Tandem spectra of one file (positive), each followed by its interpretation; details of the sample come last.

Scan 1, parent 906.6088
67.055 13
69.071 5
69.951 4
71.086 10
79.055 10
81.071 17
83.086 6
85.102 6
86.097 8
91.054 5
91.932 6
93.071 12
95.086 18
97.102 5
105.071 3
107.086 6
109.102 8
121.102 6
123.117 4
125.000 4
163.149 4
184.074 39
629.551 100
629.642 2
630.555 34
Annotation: PI 38:3, C47H85O13P, [M+NH4]+; phosphatidylinositol by its class-specific fragments. Elutes at 749 s.
Peak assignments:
- 121.102 C9H13+
- 109.102 C8H13+
- 107.086 C8H11+
- 97.102 C7H13+
- 95.086 C7H11+
- 93.071 C7H9+
- 91.054 C7H7+
- 85.102 C6H13+
- 83.086 C6H11+
- 81.071 C6H9+
- 79.055 C6H7+
- 71.086 C5H11+
- 69.071 C5H9+
- 67.055 C5H7+

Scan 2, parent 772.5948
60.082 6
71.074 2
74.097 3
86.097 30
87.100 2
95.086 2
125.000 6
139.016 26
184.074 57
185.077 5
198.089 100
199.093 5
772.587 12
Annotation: Ion formula C43H83NO8P+; adduct and structure open. Estimated probability 0.99. Elutes at 749 s.
Peak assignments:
- 772.587 C43H83NO8P+ (precursor)
- 198.089 C6H17NO4P+
- 139.016 C3H8O4P+
- 125.000 C2H6O4P+
- 86.097 C5H12N+
- 60.082 C3H10N+
Ranked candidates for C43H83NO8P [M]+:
- CCCCCC=CCC=CCCCCCCCC(=O)OC(COC(=O)CCCCCCCCCCCCCCC)COP(=O)(OC)OCC[N+](C)(C)C (in silico): 0.16
- not listed: 0.84

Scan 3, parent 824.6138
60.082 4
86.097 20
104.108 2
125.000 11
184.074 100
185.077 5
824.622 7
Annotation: Ion formula C47H87NO8P+; adduct and structure open. Estimated probability 0.99. Elutes at 754 s.
Peak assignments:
- 824.622 C47H87NO8P+ (precursor)
- 125.000 C2H6O4P+
- 86.097 C5H12N+
- 60.082 C3H10N+

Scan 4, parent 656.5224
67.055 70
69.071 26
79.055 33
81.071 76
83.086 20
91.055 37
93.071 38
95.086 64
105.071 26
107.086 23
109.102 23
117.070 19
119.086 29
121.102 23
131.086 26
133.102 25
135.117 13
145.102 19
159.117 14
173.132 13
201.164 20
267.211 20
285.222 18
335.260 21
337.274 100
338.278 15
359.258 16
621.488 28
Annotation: [M+NH4]+ of DG 18:2_20:5, C41H66O5 (rule-based lipid annotation). Elutes at 756 s.
Peak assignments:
- 621.488 C41H65O4+ (H2O + NH3 lost)
- 359.258 C23H35O3+
- 337.274 C21H37O3+
- 335.260 C21H35O3+
- 285.222 C20H29O+
- 267.211 C20H27+
- 201.164 C15H21+
- 173.132 C13H17+
- 159.117 C12H15+
- 145.102 C11H13+
- 135.117 C10H15+
- 133.102 C10H13+
- 131.086 C10H11+
- 121.102 C9H13+
- 119.086 C9H11+
- 117.070 C9H9+
- 109.102 C8H13+
- 107.086 C8H11+
- 105.071 C8H9+
- 95.086 C7H11+
- 93.071 C7H9+
- 91.055 C7H7+
- 83.086 C6H11+
- 81.071 C6H9+
- 79.055 C6H7+
- 69.071 C5H9+
- 67.055 C5H7+

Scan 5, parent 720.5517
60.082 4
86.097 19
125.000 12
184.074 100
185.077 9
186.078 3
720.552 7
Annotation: Lipid: PC 31:0 (C39H78NO8P, [M+H]+). Elutes at 758 s.
Peak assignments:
- 720.552 C39H79NO8P+ (precursor)
- 125.000 C2H6O4P+
- 86.097 C5H12N+

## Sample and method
Species: Homo sapiens
Acquired on: Q-Exactive
Preparation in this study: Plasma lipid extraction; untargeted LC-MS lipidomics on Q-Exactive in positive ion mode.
Method: positive mode LC-MS, Q-Exactive
Material: plasma
Clinical group: normal control
Project: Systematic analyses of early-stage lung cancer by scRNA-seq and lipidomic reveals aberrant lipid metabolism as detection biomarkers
